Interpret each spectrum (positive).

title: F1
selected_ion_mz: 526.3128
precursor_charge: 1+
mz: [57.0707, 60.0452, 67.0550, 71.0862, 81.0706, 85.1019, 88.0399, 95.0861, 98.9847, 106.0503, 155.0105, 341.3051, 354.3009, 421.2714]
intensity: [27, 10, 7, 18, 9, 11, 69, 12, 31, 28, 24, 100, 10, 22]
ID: [M+H]+ of LPS 18:0, C24H48NO9P. Estimated probability 0.95. Eluted at 5.9 min.
Assigned peaks: m/z 421.2714 C21H42O6P+; m/z 354.3009 C21H40NO3+; m/z 341.3051 C21H41O3+; m/z 155.0105 C3H8O5P+; m/z 106.0503 C3H8NO3+; m/z 98.9847 H4O4P+; m/z 95.0861 C7H11+; m/z 88.0399 C3H6NO2+; m/z 85.1019 C6H13+; m/z 81.0706 C6H9+; m/z 71.0862 C5H11+; m/z 67.0550 C5H7+; m/z 60.0452 C2H6NO+; m/z 57.0707 C4H9+

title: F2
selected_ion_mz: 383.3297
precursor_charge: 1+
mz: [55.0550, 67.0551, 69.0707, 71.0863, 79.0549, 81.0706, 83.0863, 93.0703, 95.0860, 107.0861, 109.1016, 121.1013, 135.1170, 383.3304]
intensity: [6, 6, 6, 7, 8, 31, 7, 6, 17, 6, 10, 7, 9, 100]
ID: Composition C27H43O+; not identified further. Likely class: Steroids and steroid derivatives. Estimated probability 1.00. Eluted at 6.0 min.
Assigned peaks: m/z 383.3304 C27H43O+ precursor; m/z 135.1170 C10H15+; m/z 121.1013 C9H13+; m/z 109.1016 C8H13+; m/z 107.0861 C8H11+; m/z 95.0860 C7H11+; m/z 93.0703 C7H9+; m/z 83.0863 C6H11+; m/z 81.0706 C6H9+; m/z 79.0549 C6H7+; m/z 71.0863 C5H11+; m/z 69.0707 C5H9+; m/z 67.0551 C5H7+; m/z 55.0550 C4H7+
Ranked candidates for C27H42O [M+H]+: CC(C)CCCC(C)C1CCC2C3CCC4=CC(=O)C=CC4(C)C3CCC12C: 0.15; 3,5-cholestadien-7-one, CC(C)CCCC(C)C1CCC2C3C(=O)C=C4C=CCCC4(C)C3CCC12C: 0.11; other: 0.74

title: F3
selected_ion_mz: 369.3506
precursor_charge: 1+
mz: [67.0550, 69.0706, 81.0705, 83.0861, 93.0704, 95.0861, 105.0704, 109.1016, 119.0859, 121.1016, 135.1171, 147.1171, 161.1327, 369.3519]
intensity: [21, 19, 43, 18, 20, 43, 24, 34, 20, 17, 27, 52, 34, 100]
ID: Composition C27H45+; not identified further. Likely class: Steroids and steroid derivatives. Estimated probability 1.00. Eluted at 6.0 min.
Assigned peaks: m/z 369.3519 C27H45+ precursor; m/z 161.1327 C12H17+; m/z 147.1171 C11H15+; m/z 135.1171 C10H15+; m/z 121.1016 C9H13+; m/z 119.0859 C9H11+; m/z 109.1016 C8H13+; m/z 105.0704 C8H9+; m/z 95.0861 C7H11+; m/z 93.0704 C7H9+; m/z 83.0861 C6H11+; m/z 81.0705 C6H9+; m/z 69.0706 C5H9+; m/z 67.0550 C5H7+

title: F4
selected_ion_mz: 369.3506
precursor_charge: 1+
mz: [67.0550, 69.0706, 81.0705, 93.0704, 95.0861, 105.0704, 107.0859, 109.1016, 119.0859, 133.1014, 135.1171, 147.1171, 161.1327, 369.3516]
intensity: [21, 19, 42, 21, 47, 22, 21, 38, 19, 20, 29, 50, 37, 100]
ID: Composition C27H45+; not identified further. Likely class: Steroids and steroid derivatives. Estimated probability 1.00. Eluted at 6.2 min.
Assigned peaks: m/z 369.3516 C27H45+ precursor; m/z 161.1327 C12H17+; m/z 147.1171 C11H15+; m/z 135.1171 C10H15+; m/z 133.1014 C10H13+; m/z 119.0859 C9H11+; m/z 109.1016 C8H13+; m/z 107.0859 C8H11+; m/z 105.0704 C8H9+; m/z 95.0861 C7H11+; m/z 93.0704 C7H9+; m/z 81.0705 C6H9+; m/z 69.0706 C5H9+; m/z 67.0550 C5H7+

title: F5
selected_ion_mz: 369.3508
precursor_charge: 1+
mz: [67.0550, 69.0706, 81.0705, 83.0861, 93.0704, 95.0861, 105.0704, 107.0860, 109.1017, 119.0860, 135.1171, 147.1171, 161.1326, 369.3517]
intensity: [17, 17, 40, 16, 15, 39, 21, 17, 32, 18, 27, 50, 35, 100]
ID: Composition C27H45+; not identified further. Likely class: Steroids and steroid derivatives. Estimated probability 1.00. Eluted at 6.4 min.
Assigned peaks: m/z 369.3517 C27H45+ precursor; m/z 161.1326 C12H17+; m/z 147.1171 C11H15+; m/z 135.1171 C10H15+; m/z 119.0860 C9H11+; m/z 109.1017 C8H13+; m/z 107.0860 C8H11+; m/z 105.0704 C8H9+; m/z 95.0861 C7H11+; m/z 93.0704 C7H9+; m/z 83.0861 C6H11+; m/z 81.0705 C6H9+; m/z 69.0706 C5H9+; m/z 67.0550 C5H7+

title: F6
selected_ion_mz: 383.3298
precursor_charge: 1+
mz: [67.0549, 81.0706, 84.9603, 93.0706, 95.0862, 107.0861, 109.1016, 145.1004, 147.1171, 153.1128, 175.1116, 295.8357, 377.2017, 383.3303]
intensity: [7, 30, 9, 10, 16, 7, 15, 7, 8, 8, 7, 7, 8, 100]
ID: Composition C27H43O+; not identified further. Estimated probability 0.97. Eluted at 6.4 min.
Assigned peaks: m/z 383.3303 C27H43O+ precursor; m/z 175.1116 C12H15O+; m/z 147.1171 C11H15+; m/z 109.1016 C8H13+; m/z 107.0861 C8H11+; m/z 95.0862 C7H11+; m/z 93.0706 C7H9+; m/z 81.0706 C6H9+; m/z 67.0549 C5H7+
Ranked candidates: 7alpha,25-dihydroxycholesterol, CC(CCCC(C)(C)O)C1CCC2C3C(O)C=C4CC(O)CCC4(C)C3CCC12C as [M+H-2H2O]+: 0.22; alfacalcidol, C=C1C(=CC=C2CCCC3(C)C2CCC3C(C)CCCC(C)C)CC(O)CC1O as [M+H-H2O]+: 0.17; CC(C)CCCC(C)C1=CCC2C3CC=C4CC(=O)CCC4(C)C3CCC12C as [M+H]+: 0.05; other: 0.56

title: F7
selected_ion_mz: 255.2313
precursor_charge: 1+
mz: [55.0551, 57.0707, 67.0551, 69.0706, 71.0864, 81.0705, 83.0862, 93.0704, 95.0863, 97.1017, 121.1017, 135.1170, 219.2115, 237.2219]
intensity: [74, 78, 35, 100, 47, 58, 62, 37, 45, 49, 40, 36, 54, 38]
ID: Composition C16H31O2+; not identified further. Likely class: Fatty Acyls. Estimated probability 1.00. Eluted at 6.5 min.
Assigned peaks: m/z 237.2219 C16H29O+ (H2O lost); m/z 219.2115 C16H27+ (2 H2O lost); m/z 135.1170 C10H15+; m/z 121.1017 C9H13+; m/z 97.1017 C7H13+; m/z 95.0863 C7H11+; m/z 93.0704 C7H9+; m/z 83.0862 C6H11+; m/z 81.0705 C6H9+; m/z 71.0864 C5H11+; m/z 69.0706 C5H9+; m/z 67.0551 C5H7+; m/z 57.0707 C4H9+; m/z 55.0551 C4H7+

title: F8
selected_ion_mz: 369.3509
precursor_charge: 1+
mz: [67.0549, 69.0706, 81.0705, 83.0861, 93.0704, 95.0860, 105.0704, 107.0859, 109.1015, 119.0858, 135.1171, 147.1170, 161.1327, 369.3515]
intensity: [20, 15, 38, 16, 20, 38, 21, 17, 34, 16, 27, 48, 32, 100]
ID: Composition C27H45+; not identified further. Likely class: Steroids and steroid derivatives. Estimated probability 1.00. Eluted at 6.6 min.
Assigned peaks: m/z 369.3515 C27H45+ precursor; m/z 161.1327 C12H17+; m/z 147.1170 C11H15+; m/z 135.1171 C10H15+; m/z 119.0858 C9H11+; m/z 109.1015 C8H13+; m/z 107.0859 C8H11+; m/z 105.0704 C8H9+; m/z 95.0860 C7H11+; m/z 93.0704 C7H9+; m/z 83.0861 C6H11+; m/z 81.0705 C6H9+; m/z 69.0706 C5H9+; m/z 67.0549 C5H7+

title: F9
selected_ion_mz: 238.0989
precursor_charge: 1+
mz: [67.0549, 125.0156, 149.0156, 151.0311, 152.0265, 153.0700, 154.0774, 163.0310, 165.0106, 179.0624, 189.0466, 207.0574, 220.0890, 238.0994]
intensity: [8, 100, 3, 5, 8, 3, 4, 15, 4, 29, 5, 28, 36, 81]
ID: Neutral formula C13H16ClNO ([M+H]+); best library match Ketamine, SMILES c1ccc(C2(NC)CCCCC2=O)c(Cl)c1. (Benzenoids / Benzene and substituted derivatives). Eluted at 6.7 min.
Assigned peaks: m/z 238.0994 C13H17ClNO+ precursor; m/z 220.0890 C13H15ClN+ (H2O lost); m/z 207.0574 C12H12ClO+ (CH5N lost); m/z 189.0466 C12H10Cl+ (CH7NO lost); m/z 179.0624 C11H12Cl+ (C2H5NO lost); m/z 165.0106 C9H6ClO+ (C4H11N lost); m/z 163.0310 C10H8Cl+ (C3H9NO lost); m/z 152.0265 C8H7ClN+ (C5H10O lost); m/z 151.0311 C9H8Cl+ (C4H9NO lost); m/z 149.0156 C9H6Cl+ (C4H11NO lost); m/z 125.0156 C7H6Cl+ chlorobenzyl; m/z 67.0549 C5H7+

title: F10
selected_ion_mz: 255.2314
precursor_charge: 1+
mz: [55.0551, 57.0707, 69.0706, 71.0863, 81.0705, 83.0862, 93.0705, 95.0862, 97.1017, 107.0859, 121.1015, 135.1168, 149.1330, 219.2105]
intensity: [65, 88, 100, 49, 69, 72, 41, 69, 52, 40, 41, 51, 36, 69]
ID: Composition C16H31O2+; not identified further. Likely class: Fatty Acyls. Estimated probability 1.00. Eluted at 6.7 min.
Assigned peaks: m/z 135.1168 C10H15+; m/z 121.1015 C9H13+; m/z 107.0859 C8H11+; m/z 97.1017 C7H13+; m/z 95.0862 C7H11+; m/z 93.0705 C7H9+; m/z 83.0862 C6H11+; m/z 81.0705 C6H9+; m/z 71.0863 C5H11+; m/z 69.0706 C5H9+; m/z 57.0707 C4H9+; m/z 55.0551 C4H7+

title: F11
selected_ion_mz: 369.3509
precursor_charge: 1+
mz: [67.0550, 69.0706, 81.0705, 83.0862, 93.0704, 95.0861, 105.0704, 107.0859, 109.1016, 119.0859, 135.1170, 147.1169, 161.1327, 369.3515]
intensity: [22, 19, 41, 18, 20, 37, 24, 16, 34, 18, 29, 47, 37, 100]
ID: Composition C27H45+; not identified further. Likely class: Steroids and steroid derivatives. Estimated probability 1.00. Eluted at 6.7 min.
Assigned peaks: m/z 369.3515 C27H45+ precursor; m/z 161.1327 C12H17+; m/z 147.1169 C11H15+; m/z 135.1170 C10H15+; m/z 119.0859 C9H11+; m/z 109.1016 C8H13+; m/z 107.0859 C8H11+; m/z 105.0704 C8H9+; m/z 95.0861 C7H11+; m/z 93.0704 C7H9+; m/z 83.0862 C6H11+; m/z 81.0705 C6H9+; m/z 69.0706 C5H9+; m/z 67.0550 C5H7+

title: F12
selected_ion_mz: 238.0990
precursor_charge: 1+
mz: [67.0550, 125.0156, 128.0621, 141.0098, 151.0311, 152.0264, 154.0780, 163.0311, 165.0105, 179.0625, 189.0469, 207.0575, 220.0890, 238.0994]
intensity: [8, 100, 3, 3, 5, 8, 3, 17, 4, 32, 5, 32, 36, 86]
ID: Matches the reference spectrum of Ketamine. Formula C13H16ClNO, ion [M+H]+, structure CNC1(c2ccccc2Cl)CCCCC1=O. (Benzenoids > Benzene and substituted derivatives). Eluted at 6.9 min.
Assigned peaks: m/z 238.0994 C13H17ClNO+ precursor; m/z 220.0890 C13H15ClN+ (H2O lost); m/z 207.0575 C12H12ClO+ (CH5N lost); m/z 189.0469 C12H10Cl+ (CH7NO lost); m/z 179.0625 C11H12Cl+ (C2H5NO lost); m/z 165.0105 C9H6ClO+ (C4H11N lost); m/z 163.0311 C10H8Cl+ (C3H9NO lost); m/z 152.0264 C8H7ClN+ (C5H10O lost); m/z 151.0311 C9H8Cl+ (C4H9NO lost); m/z 141.0098 C7H6ClO+ (C6H11N lost); m/z 125.0156 C7H6Cl+ chlorobenzyl; m/z 67.0550 C5H7+

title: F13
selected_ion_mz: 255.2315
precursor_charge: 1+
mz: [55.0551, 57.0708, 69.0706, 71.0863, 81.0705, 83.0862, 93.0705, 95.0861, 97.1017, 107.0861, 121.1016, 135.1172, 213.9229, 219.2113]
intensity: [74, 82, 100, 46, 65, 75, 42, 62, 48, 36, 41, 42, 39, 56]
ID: Composition C16H31O2+; not identified further. Likely class: Fatty Acyls. Estimated probability 1.00. Eluted at 6.9 min.
Assigned peaks: m/z 219.2113 C16H27+ (2 H2O lost); m/z 135.1172 C10H15+; m/z 121.1016 C9H13+; m/z 107.0861 C8H11+; m/z 97.1017 C7H13+; m/z 95.0861 C7H11+; m/z 93.0705 C7H9+; m/z 83.0862 C6H11+; m/z 81.0705 C6H9+; m/z 71.0863 C5H11+; m/z 69.0706 C5H9+; m/z 57.0708 C4H9+; m/z 55.0551 C4H7+

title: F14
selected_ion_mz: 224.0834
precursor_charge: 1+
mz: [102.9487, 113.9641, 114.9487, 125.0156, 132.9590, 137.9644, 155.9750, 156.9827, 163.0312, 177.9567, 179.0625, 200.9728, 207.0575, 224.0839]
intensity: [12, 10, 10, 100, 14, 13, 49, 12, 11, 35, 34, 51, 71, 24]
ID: Composition C12H15ClNO+; not identified further. Likely class: Benzene and substituted derivatives. Estimated probability 1.00. Eluted at 6.9 min.
Assigned peaks: m/z 224.0839 C12H15ClNO+ precursor; m/z 207.0575 C12H12ClO+ (NH3 lost); m/z 179.0625 C11H12Cl+ (CH3NO lost); m/z 163.0312 C10H8Cl+ (C2H7NO lost); m/z 125.0156 C7H6Cl+ (C5H9NO lost)

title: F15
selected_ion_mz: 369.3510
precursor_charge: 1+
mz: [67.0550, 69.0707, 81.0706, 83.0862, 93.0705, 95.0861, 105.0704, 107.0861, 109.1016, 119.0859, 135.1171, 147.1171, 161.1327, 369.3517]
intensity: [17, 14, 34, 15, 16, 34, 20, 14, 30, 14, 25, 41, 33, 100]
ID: Composition C27H45+; not identified further. Likely class: Steroids and steroid derivatives. Estimated probability 1.00. Eluted at 6.9 min.
Assigned peaks: m/z 369.3517 C27H45+ precursor; m/z 161.1327 C12H17+; m/z 147.1171 C11H15+; m/z 135.1171 C10H15+; m/z 119.0859 C9H11+; m/z 109.1016 C8H13+; m/z 107.0861 C8H11+; m/z 105.0704 C8H9+; m/z 95.0861 C7H11+; m/z 93.0705 C7H9+; m/z 83.0862 C6H11+; m/z 81.0706 C6H9+; m/z 69.0707 C5H9+; m/z 67.0550 C5H7+

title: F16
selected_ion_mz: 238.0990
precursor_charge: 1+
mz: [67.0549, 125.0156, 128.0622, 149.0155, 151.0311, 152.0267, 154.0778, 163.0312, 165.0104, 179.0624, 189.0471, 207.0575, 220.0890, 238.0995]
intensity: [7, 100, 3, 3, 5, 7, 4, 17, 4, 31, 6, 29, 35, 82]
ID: Level 2: Ketamine | C13H16ClNO | [M+H]+ | c1ccc(Cl)c(C2(NC)CCCCC2=O)c1. Compound class: Benzenoids / Benzene and substituted derivatives. Eluted at 7.1 min.
Assigned peaks: m/z 238.0995 C13H17ClNO+ precursor; m/z 220.0890 C13H15ClN+ (H2O lost); m/z 207.0575 C12H12ClO+ (CH5N lost); m/z 189.0471 C12H10Cl+ (CH7NO lost); m/z 179.0624 C11H12Cl+ (C2H5NO lost); m/z 165.0104 C9H6ClO+ (C4H11N lost); m/z 163.0312 C10H8Cl+ (C3H9NO lost); m/z 152.0267 C8H7ClN+ (C5H10O lost); m/z 151.0311 C9H8Cl+ (C4H9NO lost); m/z 149.0155 C9H6Cl+ (C4H11NO lost); m/z 125.0156 C7H6Cl+ chlorobenzyl; m/z 67.0549 C5H7+

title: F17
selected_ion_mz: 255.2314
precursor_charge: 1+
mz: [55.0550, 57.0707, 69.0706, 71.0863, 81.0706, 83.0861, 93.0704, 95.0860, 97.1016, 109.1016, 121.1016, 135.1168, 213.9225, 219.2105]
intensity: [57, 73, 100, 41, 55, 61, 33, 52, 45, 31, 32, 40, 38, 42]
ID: Composition C16H31O2+; not identified further. Likely class: Fatty Acyls. Estimated probability 1.00. Eluted at 7.1 min.
Assigned peaks: m/z 135.1168 C10H15+; m/z 121.1016 C9H13+; m/z 109.1016 C8H13+; m/z 97.1016 C7H13+; m/z 95.0860 C7H11+; m/z 93.0704 C7H9+; m/z 83.0861 C6H11+; m/z 81.0706 C6H9+; m/z 71.0863 C5H11+; m/z 69.0706 C5H9+; m/z 57.0707 C4H9+; m/z 55.0550 C4H7+

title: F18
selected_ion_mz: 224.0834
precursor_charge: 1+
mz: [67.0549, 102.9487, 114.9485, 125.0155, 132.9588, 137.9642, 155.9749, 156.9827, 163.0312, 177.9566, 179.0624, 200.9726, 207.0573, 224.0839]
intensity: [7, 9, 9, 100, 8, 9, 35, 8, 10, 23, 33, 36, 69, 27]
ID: Composition C12H15ClNO+; not identified further. Likely class: Benzene and substituted derivatives. Estimated probability 1.00. Eluted at 7.1 min.
Assigned peaks: m/z 224.0839 C12H15ClNO+ precursor; m/z 207.0573 C12H12ClO+ (NH3 lost); m/z 179.0624 C11H12Cl+ (CH3NO lost); m/z 163.0312 C10H8Cl+ (C2H7NO lost); m/z 125.0155 C7H6Cl+ (C5H9NO lost); m/z 67.0549 C5H7+

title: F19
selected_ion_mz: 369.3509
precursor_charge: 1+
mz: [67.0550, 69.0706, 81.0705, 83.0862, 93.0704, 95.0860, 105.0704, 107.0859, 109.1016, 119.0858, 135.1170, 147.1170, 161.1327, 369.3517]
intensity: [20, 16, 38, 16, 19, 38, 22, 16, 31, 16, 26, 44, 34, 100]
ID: Composition C27H45+; not identified further. Likely class: Steroids and steroid derivatives. Estimated probability 1.00. Eluted at 7.1 min.
Assigned peaks: m/z 369.3517 C27H45+ precursor; m/z 161.1327 C12H17+; m/z 147.1170 C11H15+; m/z 135.1170 C10H15+; m/z 119.0858 C9H11+; m/z 109.1016 C8H13+; m/z 107.0859 C8H11+; m/z 105.0704 C8H9+; m/z 95.0860 C7H11+; m/z 93.0704 C7H9+; m/z 83.0862 C6H11+; m/z 81.0705 C6H9+; m/z 69.0706 C5H9+; m/z 67.0550 C5H7+

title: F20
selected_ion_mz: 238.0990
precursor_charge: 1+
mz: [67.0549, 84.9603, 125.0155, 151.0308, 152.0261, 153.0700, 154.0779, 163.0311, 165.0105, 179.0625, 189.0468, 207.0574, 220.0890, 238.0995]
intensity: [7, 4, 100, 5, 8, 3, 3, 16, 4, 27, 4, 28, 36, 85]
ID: Level 2: Ketamine | C13H16ClNO | [M+H]+ | CNC1(c2ccccc2Cl)CCCCC1=O. Compound class: Benzenoids > Benzene and substituted derivatives. Eluted at 7.2 min.
Assigned peaks: m/z 238.0995 C13H17ClNO+ precursor; m/z 220.0890 C13H15ClN+ (H2O lost); m/z 207.0574 C12H12ClO+ (CH5N lost); m/z 189.0468 C12H10Cl+ (CH7NO lost); m/z 179.0625 C11H12Cl+ (C2H5NO lost); m/z 165.0105 C9H6ClO+ (C4H11N lost); m/z 163.0311 C10H8Cl+ (C3H9NO lost); m/z 152.0261 C8H7ClN+ (C5H10O lost); m/z 151.0308 C9H8Cl+ (C4H9NO lost); m/z 125.0155 C7H6Cl+ chlorobenzyl; m/z 67.0549 C5H7+

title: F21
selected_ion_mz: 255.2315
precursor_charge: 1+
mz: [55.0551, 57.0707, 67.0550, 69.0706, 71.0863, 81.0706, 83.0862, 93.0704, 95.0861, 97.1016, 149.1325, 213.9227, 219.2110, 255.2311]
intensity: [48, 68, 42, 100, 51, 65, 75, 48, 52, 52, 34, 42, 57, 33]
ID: Composition C16H31O2+; not identified further. Likely class: Fatty Acyls. Estimated probability 1.00. Eluted at 7.3 min.
Assigned peaks: m/z 255.2311 C16H31O2+ precursor; m/z 219.2110 C16H27+ (2 H2O lost); m/z 97.1016 C7H13+; m/z 95.0861 C7H11+; m/z 93.0704 C7H9+; m/z 83.0862 C6H11+; m/z 81.0706 C6H9+; m/z 71.0863 C5H11+; m/z 69.0706 C5H9+; m/z 67.0550 C5H7+; m/z 57.0707 C4H9+; m/z 55.0551 C4H7+

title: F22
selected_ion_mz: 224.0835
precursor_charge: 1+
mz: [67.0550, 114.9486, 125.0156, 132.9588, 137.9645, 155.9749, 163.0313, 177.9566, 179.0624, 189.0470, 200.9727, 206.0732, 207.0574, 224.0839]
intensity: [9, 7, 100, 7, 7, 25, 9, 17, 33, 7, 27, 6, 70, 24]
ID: Composition C12H15ClNO+; not identified further. Likely class: Benzene and substituted derivatives. Estimated probability 1.00. Eluted at 7.3 min.
Assigned peaks: m/z 224.0839 C12H15ClNO+ precursor; m/z 207.0574 C12H12ClO+ (NH3 lost); m/z 206.0732 C12H13ClN+ (H2O lost); m/z 189.0470 C12H10Cl+ (H2O + NH3 lost); m/z 179.0624 C11H12Cl+ (CH3NO lost); m/z 163.0313 C10H8Cl+ (C2H7NO lost); m/z 125.0156 C7H6Cl+ (C5H9NO lost); m/z 67.0550 C5H7+

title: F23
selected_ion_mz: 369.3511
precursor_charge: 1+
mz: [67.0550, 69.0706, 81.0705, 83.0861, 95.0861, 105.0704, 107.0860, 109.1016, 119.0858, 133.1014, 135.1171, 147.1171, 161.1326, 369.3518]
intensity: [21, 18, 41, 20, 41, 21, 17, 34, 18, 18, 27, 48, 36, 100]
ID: Composition C27H45+; not identified further. Likely class: Steroids and steroid derivatives. Estimated probability 1.00. Eluted at 7.3 min.
Assigned peaks: m/z 369.3518 C27H45+ precursor; m/z 161.1326 C12H17+; m/z 147.1171 C11H15+; m/z 135.1171 C10H15+; m/z 133.1014 C10H13+; m/z 119.0858 C9H11+; m/z 109.1016 C8H13+; m/z 107.0860 C8H11+; m/z 105.0704 C8H9+; m/z 95.0861 C7H11+; m/z 83.0861 C6H11+; m/z 81.0705 C6H9+; m/z 69.0706 C5H9+; m/z 67.0550 C5H7+

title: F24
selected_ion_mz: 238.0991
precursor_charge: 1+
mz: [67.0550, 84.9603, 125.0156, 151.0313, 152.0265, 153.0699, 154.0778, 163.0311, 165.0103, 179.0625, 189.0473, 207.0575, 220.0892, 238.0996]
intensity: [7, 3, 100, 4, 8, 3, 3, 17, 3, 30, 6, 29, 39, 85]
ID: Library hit: Ketamine; C13H16ClNO; [M+H]+; CNC1(c2ccccc2Cl)CCCCC1=O. Class: Benzene and substituted derivatives. Eluted at 7.4 min.
Assigned peaks: m/z 238.0996 C13H17ClNO+ precursor; m/z 220.0892 C13H15ClN+ (H2O lost); m/z 207.0575 C12H12ClO+ (CH5N lost); m/z 189.0473 C12H10Cl+ (CH7NO lost); m/z 179.0625 C11H12Cl+ (C2H5NO lost); m/z 165.0103 C9H6ClO+ (C4H11N lost); m/z 163.0311 C10H8Cl+ (C3H9NO lost); m/z 152.0265 C8H7ClN+ (C5H10O lost); m/z 151.0313 C9H8Cl+ (C4H9NO lost); m/z 125.0156 C7H6Cl+ chlorobenzyl; m/z 67.0550 C5H7+

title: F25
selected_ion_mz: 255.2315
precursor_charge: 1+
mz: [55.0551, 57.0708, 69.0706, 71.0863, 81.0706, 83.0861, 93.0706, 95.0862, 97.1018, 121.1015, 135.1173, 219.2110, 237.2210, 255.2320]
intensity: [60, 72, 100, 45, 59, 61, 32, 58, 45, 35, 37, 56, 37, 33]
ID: Composition C16H31O2+; not identified further. Likely class: Fatty Acyls. Estimated probability 1.00. Eluted at 7.4 min.
Assigned peaks: m/z 255.2320 C16H31O2+ precursor; m/z 219.2110 C16H27+ (2 H2O lost); m/z 135.1173 C10H15+; m/z 121.1015 C9H13+; m/z 97.1018 C7H13+; m/z 95.0862 C7H11+; m/z 93.0706 C7H9+; m/z 83.0861 C6H11+; m/z 81.0706 C6H9+; m/z 71.0863 C5H11+; m/z 69.0706 C5H9+; m/z 57.0708 C4H9+; m/z 55.0551 C4H7+

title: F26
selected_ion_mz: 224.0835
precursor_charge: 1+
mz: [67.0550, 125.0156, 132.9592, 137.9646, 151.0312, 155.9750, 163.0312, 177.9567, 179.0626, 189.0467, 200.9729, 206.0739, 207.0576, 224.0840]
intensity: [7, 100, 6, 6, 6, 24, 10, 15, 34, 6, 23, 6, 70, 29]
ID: Composition C12H15ClNO+; not identified further. Likely class: Benzene and substituted derivatives. Estimated probability 1.00. Eluted at 7.5 min.
Assigned peaks: m/z 224.0840 C12H15ClNO+ precursor; m/z 207.0576 C12H12ClO+ (NH3 lost); m/z 206.0739 C12H13ClN+ (H2O lost); m/z 189.0467 C12H10Cl+ (H2O + NH3 lost); m/z 179.0626 C11H12Cl+ (CH3NO lost); m/z 163.0312 C10H8Cl+ (C2H7NO lost); m/z 151.0312 C9H8Cl+ (C3H7NO lost); m/z 125.0156 C7H6Cl+ (C5H9NO lost); m/z 67.0550 C5H7+

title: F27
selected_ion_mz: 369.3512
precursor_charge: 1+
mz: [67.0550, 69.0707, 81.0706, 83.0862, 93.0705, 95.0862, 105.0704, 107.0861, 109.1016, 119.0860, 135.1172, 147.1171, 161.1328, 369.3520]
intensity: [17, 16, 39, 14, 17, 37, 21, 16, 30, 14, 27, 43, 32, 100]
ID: Composition C27H45+; not identified further. Likely class: Steroids and steroid derivatives. Estimated probability 1.00. Eluted at 7.5 min.
Assigned peaks: m/z 369.3520 C27H45+ precursor; m/z 161.1328 C12H17+; m/z 147.1171 C11H15+; m/z 135.1172 C10H15+; m/z 119.0860 C9H11+; m/z 109.1016 C8H13+; m/z 107.0861 C8H11+; m/z 105.0704 C8H9+; m/z 95.0862 C7H11+; m/z 93.0705 C7H9+; m/z 83.0862 C6H11+; m/z 81.0706 C6H9+; m/z 69.0707 C5H9+; m/z 67.0550 C5H7+

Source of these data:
Organism or sample type: Mus musculus
Instrument: Q Exactive Plus
Health: influenza
Treatment: influenza A virus infection
Latitude and longitude as deposited: 35.19 N, 97.44 W
Method: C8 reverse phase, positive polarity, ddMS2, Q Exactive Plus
Material: lung tissue
Extract: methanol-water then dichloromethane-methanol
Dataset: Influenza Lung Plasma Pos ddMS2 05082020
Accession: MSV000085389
